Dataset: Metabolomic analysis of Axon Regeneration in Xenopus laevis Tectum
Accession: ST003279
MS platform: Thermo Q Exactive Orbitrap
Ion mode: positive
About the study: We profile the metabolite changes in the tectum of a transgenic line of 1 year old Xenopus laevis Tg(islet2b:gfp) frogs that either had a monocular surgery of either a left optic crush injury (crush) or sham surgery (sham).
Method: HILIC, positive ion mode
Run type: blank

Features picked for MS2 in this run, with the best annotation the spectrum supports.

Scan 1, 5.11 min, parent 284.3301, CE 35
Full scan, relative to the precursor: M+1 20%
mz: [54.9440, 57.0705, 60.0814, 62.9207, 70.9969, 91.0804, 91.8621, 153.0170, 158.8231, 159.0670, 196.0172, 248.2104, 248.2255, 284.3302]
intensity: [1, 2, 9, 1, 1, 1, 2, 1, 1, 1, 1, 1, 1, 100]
annotation: [null, "C4H9+", "C3H10N+", null, null, null, null, null, null, null, null, null, null, "precursor"]
Annotation: Composition C19H42N+; not identified further. Class: Organonitrogen compounds. Confidence 0.96.

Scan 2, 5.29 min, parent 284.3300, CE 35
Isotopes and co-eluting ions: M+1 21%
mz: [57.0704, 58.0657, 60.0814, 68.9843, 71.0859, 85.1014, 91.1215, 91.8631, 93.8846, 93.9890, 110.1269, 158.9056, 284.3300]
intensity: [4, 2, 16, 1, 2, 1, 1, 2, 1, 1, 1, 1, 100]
annotation: ["C4H9+", "C3H8N+", "C3H10N+", null, "C5H11+", "C6H13+", null, null, null, null, null, null, "precursor"]
Annotation: C19H42N+; most likely C19H42N as [M]+. No structure assigned. Class: Organonitrogen compounds. Confidence 0.98.
Ranked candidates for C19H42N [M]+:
- cetrimonium, CCCCCCCCCCCCCCCC[N+](C)(C)C: 0.13
- none of these: 0.87

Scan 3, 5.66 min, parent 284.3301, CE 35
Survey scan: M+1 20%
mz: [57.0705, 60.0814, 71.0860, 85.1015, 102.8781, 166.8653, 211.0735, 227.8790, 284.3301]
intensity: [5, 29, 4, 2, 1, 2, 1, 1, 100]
annotation: ["C4H9+", "C3H10N+", "C5H11+", "C6H13+", null, null, null, null, "precursor"]
Annotation: C19H42N+; most likely C19H42N as [M]+. No structure assigned. Class: Organonitrogen compounds. Confidence 0.99.
Ranked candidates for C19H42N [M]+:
- cetrimonium, CCCCCCCCCCCCCCCC[N+](C)(C)C: 0.14
- none of these: 0.86

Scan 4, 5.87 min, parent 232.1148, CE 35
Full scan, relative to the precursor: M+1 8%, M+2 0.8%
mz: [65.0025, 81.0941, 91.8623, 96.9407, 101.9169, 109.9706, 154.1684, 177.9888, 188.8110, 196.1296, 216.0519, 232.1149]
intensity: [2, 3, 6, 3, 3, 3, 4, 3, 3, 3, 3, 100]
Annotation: Unassigned.

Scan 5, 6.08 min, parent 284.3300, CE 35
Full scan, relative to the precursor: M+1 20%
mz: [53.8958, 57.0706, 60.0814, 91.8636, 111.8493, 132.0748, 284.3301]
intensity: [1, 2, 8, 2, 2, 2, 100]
annotation: [null, "C4H9+", "C3H10N+", null, null, null, "precursor"]
Annotation: Composition C19H42N+; not identified further. Class: Organonitrogen compounds. Confidence 1.00.

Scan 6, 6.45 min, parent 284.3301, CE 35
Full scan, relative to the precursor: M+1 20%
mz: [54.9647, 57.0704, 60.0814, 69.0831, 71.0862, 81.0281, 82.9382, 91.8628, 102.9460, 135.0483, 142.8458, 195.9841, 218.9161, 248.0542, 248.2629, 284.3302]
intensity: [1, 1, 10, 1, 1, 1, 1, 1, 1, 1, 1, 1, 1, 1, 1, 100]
annotation: [null, "C4H9+", "C3H10N+", null, "C5H11+", null, null, null, null, null, null, null, null, null, null, "precursor"]
Annotation: Composition C19H42N+; not identified further. Class: Organonitrogen compounds. Confidence 1.00.

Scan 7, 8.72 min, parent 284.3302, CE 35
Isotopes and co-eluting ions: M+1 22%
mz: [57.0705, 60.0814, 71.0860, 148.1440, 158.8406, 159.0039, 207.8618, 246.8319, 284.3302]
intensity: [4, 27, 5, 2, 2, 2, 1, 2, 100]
annotation: ["C4H9+", "C3H10N+", "C5H11+", null, null, null, null, null, "precursor"]
Annotation: C19H42N+; most likely C19H42N as [M]+. No structure assigned. Class: Organonitrogen compounds. Confidence 0.98.

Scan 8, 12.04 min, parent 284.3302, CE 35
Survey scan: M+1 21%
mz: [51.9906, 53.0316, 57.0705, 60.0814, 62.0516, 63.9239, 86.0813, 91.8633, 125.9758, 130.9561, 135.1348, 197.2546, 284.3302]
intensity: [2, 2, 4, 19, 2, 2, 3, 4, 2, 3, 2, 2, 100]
annotation: [null, null, "C4H9+", "C3H10N+", null, null, null, null, null, null, null, null, "precursor"]
Annotation: Composition C19H42N+; not identified further. Class: Organonitrogen compounds. Confidence 0.94.

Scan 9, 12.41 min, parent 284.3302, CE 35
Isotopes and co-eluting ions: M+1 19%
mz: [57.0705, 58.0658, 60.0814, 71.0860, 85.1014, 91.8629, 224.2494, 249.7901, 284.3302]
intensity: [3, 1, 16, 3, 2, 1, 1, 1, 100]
annotation: ["C4H9+", "C3H8N+", "C3H10N+", "C5H11+", "C6H13+", null, null, null, "precursor"]
Annotation: C19H42N+; most likely C19H42N as [M]+. No structure assigned. Class: Organonitrogen compounds. Confidence 1.00.

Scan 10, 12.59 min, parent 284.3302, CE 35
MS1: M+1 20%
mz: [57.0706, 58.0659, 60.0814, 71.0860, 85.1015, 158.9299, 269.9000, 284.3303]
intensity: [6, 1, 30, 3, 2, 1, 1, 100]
annotation: ["C4H9+", "C3H8N+", "C3H10N+", "C5H11+", "C6H13+", null, null, "precursor"]
Annotation: C19H42N+; most likely C19H42N as [M]+. No structure assigned. Class: Organonitrogen compounds. Confidence 1.00.

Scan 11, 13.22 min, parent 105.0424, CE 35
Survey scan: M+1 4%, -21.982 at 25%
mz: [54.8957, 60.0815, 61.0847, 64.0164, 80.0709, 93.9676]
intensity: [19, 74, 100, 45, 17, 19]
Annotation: No confident match or formula.

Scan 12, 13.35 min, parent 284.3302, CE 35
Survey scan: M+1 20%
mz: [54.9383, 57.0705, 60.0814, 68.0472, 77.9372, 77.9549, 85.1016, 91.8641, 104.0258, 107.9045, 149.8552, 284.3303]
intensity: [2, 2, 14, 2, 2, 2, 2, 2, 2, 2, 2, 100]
annotation: [null, "C4H9+", "C3H10N+", null, null, null, "C6H13+", null, null, null, null, "precursor"]
Annotation: Composition C19H42N+; not identified further. Class: Organonitrogen compounds. Confidence 1.00.

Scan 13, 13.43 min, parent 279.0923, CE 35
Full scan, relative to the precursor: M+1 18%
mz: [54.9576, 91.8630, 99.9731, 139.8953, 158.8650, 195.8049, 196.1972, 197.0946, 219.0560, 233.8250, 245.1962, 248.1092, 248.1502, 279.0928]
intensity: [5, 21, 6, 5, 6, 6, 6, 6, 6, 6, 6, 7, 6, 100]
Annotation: No annotation.

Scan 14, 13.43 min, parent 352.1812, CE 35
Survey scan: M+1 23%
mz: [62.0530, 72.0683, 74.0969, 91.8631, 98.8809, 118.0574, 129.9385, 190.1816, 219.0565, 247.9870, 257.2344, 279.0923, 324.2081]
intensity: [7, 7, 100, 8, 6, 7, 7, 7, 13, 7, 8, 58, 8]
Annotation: Unknown.

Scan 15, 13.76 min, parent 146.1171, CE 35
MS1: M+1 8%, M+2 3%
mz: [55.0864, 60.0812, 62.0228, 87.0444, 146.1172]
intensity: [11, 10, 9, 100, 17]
annotation: [null, "C3H10N+ (loss of C4H6O2)", "CH4NO2+ (loss of C6H12)", "C4H7O2+ (loss of C3H9N)", "precursor"]
Annotation: Composition C7H16NO2+; not identified further. Confidence 1.00.

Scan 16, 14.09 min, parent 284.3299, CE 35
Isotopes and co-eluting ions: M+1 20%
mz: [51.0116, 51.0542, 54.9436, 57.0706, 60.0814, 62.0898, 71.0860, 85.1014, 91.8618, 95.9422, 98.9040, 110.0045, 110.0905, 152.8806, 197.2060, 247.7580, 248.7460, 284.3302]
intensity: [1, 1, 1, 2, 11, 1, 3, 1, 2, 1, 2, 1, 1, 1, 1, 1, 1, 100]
annotation: [null, null, null, "C4H9+", "C3H10N+", null, "C5H11+", "C6H13+", null, null, null, null, null, null, null, null, null, "precursor"]
Annotation: Composition C19H42N+; not identified further. Class: Organonitrogen compounds. Confidence 0.99.

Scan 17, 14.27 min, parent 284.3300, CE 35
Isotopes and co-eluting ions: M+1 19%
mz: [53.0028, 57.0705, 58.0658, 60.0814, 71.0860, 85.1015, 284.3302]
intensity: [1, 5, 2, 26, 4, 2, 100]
annotation: [null, "C4H9+", "C3H8N+", "C3H10N+", "C5H11+", "C6H13+", "precursor"]
Annotation: C19H42N+; most likely C19H42N as [M]+. No structure assigned. Class: Organonitrogen compounds. Confidence 0.99.

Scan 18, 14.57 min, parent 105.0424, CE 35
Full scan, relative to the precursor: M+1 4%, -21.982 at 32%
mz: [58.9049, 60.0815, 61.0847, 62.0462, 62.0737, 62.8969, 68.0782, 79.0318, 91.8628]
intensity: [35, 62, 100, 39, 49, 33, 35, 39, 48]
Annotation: No confident match or formula.

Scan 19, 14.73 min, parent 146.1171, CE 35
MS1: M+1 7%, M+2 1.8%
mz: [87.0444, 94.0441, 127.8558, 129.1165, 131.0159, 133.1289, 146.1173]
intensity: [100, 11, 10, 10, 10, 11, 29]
annotation: ["C4H7O2+ (loss of C3H9N)", null, null, null, null, null, "precursor"]
Annotation: Composition C7H16NO2+; not identified further. Confidence 0.99.

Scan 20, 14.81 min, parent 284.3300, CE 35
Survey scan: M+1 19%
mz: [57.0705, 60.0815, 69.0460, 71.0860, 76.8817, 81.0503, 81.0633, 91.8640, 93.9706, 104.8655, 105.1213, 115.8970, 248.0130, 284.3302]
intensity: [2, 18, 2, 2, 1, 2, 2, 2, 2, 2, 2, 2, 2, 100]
annotation: ["C4H9+", "C3H10N+", null, "C5H11+", null, null, null, null, null, null, null, null, null, "precursor"]
Annotation: Composition C19H42N+; not identified further. Class: Organonitrogen compounds. Confidence 0.99.

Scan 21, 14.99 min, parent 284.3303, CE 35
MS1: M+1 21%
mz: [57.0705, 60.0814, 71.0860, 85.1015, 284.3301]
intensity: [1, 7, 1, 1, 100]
annotation: ["C4H9+", "C3H10N+", "C5H11+", "C6H13+", "precursor"]
Annotation: C19H42N+; most likely C19H42N as [M]+. No structure assigned. Class: Organonitrogen compounds. Confidence 1.00.
